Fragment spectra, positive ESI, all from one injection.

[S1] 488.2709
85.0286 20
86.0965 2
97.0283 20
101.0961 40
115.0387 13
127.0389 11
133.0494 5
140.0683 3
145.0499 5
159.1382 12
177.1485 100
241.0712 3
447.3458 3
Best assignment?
Ion formula probably C20H42NO12+. Eluted at 2.4 min.

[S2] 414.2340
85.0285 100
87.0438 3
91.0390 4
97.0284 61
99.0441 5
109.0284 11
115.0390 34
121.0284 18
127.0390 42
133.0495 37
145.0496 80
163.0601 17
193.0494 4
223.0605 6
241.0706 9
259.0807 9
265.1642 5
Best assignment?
Likely formula C17H32O10 ([M+NH4]+, ion C17H36NO10+). Likely class: Fatty Acyls. Eluted at 2.4 min.
Structure candidates for C17H32O10 [M+NH4]+, most likely first: 0.42 hexyl 6-O-pentopyranosylhexopyranoside, CCCCCCOC1OC(COC2OCC(O)C(O)C2O)C(O)C(O)C1O; 0.09 1-Hexanol arabinosylglucoside, CCCCCCOC1OC(COC2OC(CO)C(O)C2O)C(O)C(O)C1O; 0.49 something else

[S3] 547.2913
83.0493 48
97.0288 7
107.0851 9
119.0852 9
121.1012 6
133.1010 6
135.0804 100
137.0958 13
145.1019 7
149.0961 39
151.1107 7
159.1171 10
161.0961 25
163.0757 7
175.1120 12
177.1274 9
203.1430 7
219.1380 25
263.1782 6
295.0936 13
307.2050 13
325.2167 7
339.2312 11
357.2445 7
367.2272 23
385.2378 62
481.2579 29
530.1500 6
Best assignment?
Ion formula C30H43O9+; adduct and structure open. Likely class: Steroids and steroid derivatives. Eluted at 2.7 min.
Structure candidates for C30H44O10 [M+H-H2O]+, most likely first: 0.25 CC(=O)C1C(O)CC2(C)C3CC=C4C(CC(OC5OC(CO)C(O)C(O)C5O)C(=O)C4(C)C)C3(C)C(=O)CC12C; 0.75 something else

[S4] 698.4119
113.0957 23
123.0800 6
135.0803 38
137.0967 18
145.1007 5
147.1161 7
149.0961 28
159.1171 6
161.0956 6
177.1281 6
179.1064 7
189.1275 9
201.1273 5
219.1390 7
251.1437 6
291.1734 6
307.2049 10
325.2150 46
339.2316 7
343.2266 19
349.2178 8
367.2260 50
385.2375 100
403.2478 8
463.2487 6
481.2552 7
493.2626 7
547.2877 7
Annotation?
Likely formula C36H56O12 ([M+NH4]+, ion C36H60NO12+). Likely class: Steroids and steroid derivatives. Eluted at 2.7 min.
Structure candidates for C36H56O12 [M+NH4]+, most likely first: 0.11 CC(C)(O)C=CC(O)C(C)(O)C1C(O)CC2(C)C3CC=C4C(CC(OC5OC(CO)C(O)C(O)C5O)C(=O)C4(C)C)C3(C)C(=O)CC12C (in silico); 0.89 something else

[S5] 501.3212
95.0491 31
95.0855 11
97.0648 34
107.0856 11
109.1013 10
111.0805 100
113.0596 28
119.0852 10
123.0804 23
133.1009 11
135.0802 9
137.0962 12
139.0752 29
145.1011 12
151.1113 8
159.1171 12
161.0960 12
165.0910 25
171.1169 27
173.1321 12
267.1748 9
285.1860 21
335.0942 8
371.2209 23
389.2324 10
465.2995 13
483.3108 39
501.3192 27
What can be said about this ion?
Ion formula C30H45O6+; adduct and structure open. Likely class: Steroids and steroid derivatives. Eluted at 2.8 min.

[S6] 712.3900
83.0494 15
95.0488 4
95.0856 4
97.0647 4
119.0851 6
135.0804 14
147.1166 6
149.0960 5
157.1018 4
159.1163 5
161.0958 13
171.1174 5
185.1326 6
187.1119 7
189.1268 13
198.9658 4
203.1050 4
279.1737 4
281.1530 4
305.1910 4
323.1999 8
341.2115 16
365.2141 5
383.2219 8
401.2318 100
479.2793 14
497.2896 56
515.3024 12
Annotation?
Likely formula C36H54O13 ([M+NH4]+, ion C36H58NO13+). Likely class: Steroids and steroid derivatives. Eluted at 2.8 min.

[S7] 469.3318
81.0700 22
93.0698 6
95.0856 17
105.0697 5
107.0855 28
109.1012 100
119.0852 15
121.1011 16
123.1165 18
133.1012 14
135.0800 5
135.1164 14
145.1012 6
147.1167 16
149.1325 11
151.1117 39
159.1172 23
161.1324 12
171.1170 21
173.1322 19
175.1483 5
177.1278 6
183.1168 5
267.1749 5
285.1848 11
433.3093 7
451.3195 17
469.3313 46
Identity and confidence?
Ion formula C30H45O4+; adduct and structure open. Likely class: Prenol lipids. Eluted at 2.8 min.

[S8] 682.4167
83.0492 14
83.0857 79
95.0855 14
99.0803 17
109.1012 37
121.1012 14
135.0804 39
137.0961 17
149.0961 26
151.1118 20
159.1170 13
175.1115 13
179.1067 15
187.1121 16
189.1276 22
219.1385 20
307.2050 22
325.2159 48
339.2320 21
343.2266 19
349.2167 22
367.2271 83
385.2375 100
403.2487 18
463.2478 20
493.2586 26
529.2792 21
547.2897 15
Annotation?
Likely formula C36H56O11 ([M+NH4]+, ion C36H60NO11+). Likely class: Steroids and steroid derivatives. Eluted at 2.9 min.

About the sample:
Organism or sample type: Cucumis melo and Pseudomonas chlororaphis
Instrument: Q Exactive
Preparation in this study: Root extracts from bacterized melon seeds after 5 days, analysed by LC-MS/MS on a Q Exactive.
Sample: material: seed root; time: 5 days; strain: 3610; setting: root position: inicio
Title: Bacterized roots 3
Keywords: bacterial interactions
